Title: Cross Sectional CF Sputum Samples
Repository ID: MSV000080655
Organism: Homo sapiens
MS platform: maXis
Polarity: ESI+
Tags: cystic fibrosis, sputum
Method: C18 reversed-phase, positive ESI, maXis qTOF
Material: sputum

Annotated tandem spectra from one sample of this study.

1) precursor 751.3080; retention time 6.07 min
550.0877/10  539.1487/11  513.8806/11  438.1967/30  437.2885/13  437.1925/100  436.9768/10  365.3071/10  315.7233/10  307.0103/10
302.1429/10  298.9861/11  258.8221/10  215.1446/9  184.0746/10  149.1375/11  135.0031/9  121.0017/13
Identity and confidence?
Ion C37H43F3N8O4P+; neutral C37H42F3N8O4P, RDBE 20; structure open.

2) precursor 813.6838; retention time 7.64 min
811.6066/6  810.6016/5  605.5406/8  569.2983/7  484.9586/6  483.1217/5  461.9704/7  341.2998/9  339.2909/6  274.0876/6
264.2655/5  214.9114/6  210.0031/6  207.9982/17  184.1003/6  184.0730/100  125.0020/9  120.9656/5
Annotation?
sphingomyelin; SM 42:2;O2; C47H93N2O6P; [M+H]+. Sum composition; the individual chains are not resolved.

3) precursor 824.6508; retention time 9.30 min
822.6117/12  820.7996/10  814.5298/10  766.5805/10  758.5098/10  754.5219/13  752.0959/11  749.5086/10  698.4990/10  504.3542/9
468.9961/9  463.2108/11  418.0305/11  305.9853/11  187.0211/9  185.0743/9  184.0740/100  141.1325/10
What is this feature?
Lipid: PC O-40:4 (C48H90NO7P, [M+H]+). Sum composition; the individual chains are not resolved.

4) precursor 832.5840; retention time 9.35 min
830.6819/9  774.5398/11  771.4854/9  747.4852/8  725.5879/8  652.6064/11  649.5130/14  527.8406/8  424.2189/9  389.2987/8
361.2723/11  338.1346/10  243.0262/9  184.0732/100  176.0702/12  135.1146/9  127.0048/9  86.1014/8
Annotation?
Fragment formulas: 774.5398 C45H77NO7P+, 361.2723 C23H37O3+, 176.0702 C10H10NO2+. phosphatidylcholine; PC 40:7; C48H82NO8P; [M+H]+. Only the total of carbons and double bonds is known.

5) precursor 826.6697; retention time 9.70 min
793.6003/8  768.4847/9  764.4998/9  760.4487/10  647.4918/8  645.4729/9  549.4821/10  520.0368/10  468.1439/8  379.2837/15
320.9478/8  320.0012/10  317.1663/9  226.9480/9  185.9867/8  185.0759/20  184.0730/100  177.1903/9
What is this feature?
Level 3: PC O-40:3 | C48H92NO7P | [M+H]+. Only the total of carbons and double bonds is known.
